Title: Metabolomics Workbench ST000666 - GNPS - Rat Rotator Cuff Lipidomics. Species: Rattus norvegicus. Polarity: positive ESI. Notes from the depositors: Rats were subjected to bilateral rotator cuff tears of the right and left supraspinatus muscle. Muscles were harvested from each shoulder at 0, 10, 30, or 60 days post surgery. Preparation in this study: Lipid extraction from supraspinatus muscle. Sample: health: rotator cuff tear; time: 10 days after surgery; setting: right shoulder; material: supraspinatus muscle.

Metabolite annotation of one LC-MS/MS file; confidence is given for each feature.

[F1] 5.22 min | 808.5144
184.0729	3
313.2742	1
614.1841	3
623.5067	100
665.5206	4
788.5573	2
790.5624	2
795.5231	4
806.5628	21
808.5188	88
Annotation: Fragments are those of a phosphatidylserine. Mass fits PS 38:6, C44H74NO10P, as [M+H]+.
Peaks: 808.5188 = C44H75NO10P+ (precursor) | 623.5067 = C41H67O4+

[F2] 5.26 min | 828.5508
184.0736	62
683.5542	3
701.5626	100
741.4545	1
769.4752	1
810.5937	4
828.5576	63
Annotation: Level 3: PC 40:9 | C48H78NO8P | [M+H]+. Only the total of carbons and double bonds is known.
Peaks: 828.5576 = C48H79NO8P+ (precursor) | 184.0736 = C5H15NO4P+

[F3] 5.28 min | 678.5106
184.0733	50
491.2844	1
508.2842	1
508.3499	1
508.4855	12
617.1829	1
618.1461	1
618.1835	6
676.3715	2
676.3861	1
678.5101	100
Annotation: Lipid: PC 28:0 (C36H72NO8P, [M+H]+). Sum composition; the individual chains are not resolved.
Peaks: 678.5101 = C36H73NO8P+ (precursor) | 184.0733 = C5H15NO4P+

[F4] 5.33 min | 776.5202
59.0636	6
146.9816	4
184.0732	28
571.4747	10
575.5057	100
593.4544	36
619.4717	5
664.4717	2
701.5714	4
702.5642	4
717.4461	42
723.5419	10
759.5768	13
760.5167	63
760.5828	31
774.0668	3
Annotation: Lipid PC 34:4 (C42H76NO8P, [M+Na]+); chains and positions are not fixed. (p = 0.92).
Peaks: 717.4461 = C39H67NaO8P+ loss of C3H9N | 571.4747 = C37H63O4+

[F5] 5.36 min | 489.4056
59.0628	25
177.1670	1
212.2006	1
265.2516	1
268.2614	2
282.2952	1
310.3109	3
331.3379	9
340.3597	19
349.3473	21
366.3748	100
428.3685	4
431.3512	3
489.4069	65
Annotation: Precursor ion composition C30H53N2O3+; no structure assigned.
Peaks: 489.4069 = C30H53N2O3+ (precursor) | 366.3748 = C24H48NO+ | 349.3473 = C24H45O+ | 340.3597 = C22H46NO+ | 331.3379 = C24H43+

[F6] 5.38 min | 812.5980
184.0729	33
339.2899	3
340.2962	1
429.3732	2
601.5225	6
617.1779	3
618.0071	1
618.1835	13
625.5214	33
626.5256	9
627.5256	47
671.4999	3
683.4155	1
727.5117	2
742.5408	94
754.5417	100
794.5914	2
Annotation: No confident match or formula.

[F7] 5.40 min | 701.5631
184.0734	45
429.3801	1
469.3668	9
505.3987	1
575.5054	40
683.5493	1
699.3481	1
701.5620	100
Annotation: sphingomyelin; SM 34:2;O2; C39H77N2O6P; [M+H]+.
Peaks: 701.5620 = C39H78N2O6P+ (precursor) | 184.0734 = C5H15NO4P+

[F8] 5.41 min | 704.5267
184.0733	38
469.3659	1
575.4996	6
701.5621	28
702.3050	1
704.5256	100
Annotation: PC 30:1, C38H74NO8P, [M+H]+; phosphatidylcholine by its class-specific fragments.
Peaks: 704.5256 = C38H75NO8P+ (precursor) | 184.0733 = C5H15NO4P+

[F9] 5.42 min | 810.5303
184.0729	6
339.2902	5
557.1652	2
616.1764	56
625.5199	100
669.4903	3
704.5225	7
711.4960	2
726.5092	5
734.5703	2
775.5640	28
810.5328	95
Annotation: phosphatidylserine; PS 38:5; C44H76NO10P; [M+H]+.
Peaks: 810.5328 = C44H77NO10P+ (precursor) | 726.5092 = C40H73NO8P+ loss of C4H4O2 | 339.2902 = C21H39O3+

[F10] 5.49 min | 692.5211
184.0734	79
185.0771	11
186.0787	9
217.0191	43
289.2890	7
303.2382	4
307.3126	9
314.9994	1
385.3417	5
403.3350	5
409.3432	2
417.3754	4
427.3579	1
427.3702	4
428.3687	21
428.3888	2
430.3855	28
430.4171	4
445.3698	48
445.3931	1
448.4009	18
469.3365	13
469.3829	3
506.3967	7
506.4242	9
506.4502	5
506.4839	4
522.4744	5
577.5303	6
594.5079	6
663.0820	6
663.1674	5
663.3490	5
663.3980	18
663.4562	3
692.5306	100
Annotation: Fragments are those of a phosphatidylcholine. Mass fits PC 29:0, C37H74NO8P, as [M+H]+. Sum composition; the individual chains are not resolved.
Peaks: 692.5306 = C37H75NO8P+ (precursor) | 594.5079 = C36H68NO5+ loss of CH7O3P | 506.3967 = C27H57NO5P+ | 448.4009 = C25H54NO5+ | 403.3350 = C23H48O3P+ | 289.2890 = C21H37+ | 184.0734 = C5H15NO4P+

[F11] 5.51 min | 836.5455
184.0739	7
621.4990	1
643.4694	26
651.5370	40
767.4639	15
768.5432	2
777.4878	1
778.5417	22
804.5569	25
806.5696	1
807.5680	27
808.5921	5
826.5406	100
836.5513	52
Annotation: Level 3: PS 40:6 | C46H78NO10P | [M+H]+. Sum composition; the individual chains are not resolved.
Peaks: 836.5513 = C46H79NO10P+ (precursor) | 778.5417 = C44H77NO8P+ loss of C2H2O2 | 643.4694 = C36H68O7P+

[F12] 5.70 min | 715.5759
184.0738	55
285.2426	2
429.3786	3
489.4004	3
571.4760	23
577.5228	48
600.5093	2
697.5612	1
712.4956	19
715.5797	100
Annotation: Lipid: SM 35:2;O2 (C40H79N2O6P, [M+H]+).
Peaks: 715.5797 = C40H80N2O6P+ (precursor) | 184.0738 = C5H15NO4P+

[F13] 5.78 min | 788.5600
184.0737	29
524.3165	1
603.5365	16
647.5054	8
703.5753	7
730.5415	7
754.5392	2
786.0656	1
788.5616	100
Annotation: [M+H]+ of PC O-38:8, C46H78NO7P (rule-based lipid annotation). Sum composition; the individual chains are not resolved.
Peaks: 788.5616 = C46H79NO7P+ (precursor) | 603.5365 = C39H71O4+ | 184.0737 = C5H15NO4P+

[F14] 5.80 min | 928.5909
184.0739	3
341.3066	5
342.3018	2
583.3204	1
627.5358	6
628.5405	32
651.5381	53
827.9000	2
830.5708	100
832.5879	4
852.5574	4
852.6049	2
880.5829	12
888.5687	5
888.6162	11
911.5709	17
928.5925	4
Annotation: Ion formula C49H87NO13P+; adduct and structure open. Likely class: Glycerophospholipids. (p = 0.90).
Peaks: 928.5925 = C49H87NO13P+ (precursor) | 911.5709 = C49H84O13P+ loss of NH3 | 832.5879 = C48H83NO8P+ loss of CH4O5 | 830.5708 = C48H81NO8P+ loss of CH6O5 | 651.5381 = C43H71O4+ | 627.5358 = C41H71O4+ | 341.3066 = C21H41O3+

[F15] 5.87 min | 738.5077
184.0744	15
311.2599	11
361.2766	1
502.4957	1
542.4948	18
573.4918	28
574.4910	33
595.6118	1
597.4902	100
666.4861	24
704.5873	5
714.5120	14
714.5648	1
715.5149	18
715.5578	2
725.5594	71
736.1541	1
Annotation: Ion formula C41H73NO8P+; adduct and structure open. Likely class: Glycerophospholipids. (p = 0.99).
Peaks: 666.4861 = C38H69NO6P+ loss of C3H4O2 | 597.4902 = C39H65O4+ | 542.4948 = C36H64NO2+ | 311.2599 = C19H35O3+ | 184.0744 = C5H15NO4P+

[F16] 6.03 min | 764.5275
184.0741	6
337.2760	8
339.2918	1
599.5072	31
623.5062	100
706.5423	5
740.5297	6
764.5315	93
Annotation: Formula only (level 4): ion C43H75NO8P+; adduct uncertain.
Peaks: 764.5315 = C43H75NO8P+ (precursor) | 623.5062 = C41H67O4+ | 599.5072 = C39H67O4+ | 337.2760 = C21H37O3+ | 184.0741 = C5H15NO4P+

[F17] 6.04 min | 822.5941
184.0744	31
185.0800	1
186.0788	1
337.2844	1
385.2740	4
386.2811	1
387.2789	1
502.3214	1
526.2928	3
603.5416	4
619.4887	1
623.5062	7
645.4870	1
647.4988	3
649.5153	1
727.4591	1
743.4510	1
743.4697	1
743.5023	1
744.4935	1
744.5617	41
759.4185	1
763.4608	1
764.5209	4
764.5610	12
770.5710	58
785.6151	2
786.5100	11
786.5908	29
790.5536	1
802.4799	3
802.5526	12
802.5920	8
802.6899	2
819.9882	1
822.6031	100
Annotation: No annotation.

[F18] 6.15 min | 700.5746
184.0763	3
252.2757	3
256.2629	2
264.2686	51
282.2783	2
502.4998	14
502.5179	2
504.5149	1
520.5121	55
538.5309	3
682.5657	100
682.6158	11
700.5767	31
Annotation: Fragments are those of a hexosylceramide. Mass fits HexCer 18:1;O2/16:0, C40H77NO8, as [M+H]+.
Peaks: 700.5767 = C40H78NO8+ (precursor) | 682.5657 = C40H76NO7+ loss of H2O | 520.5121 = C34H66NO2+ | 502.4998 = C34H64NO+ | 264.2686 = C18H34N+
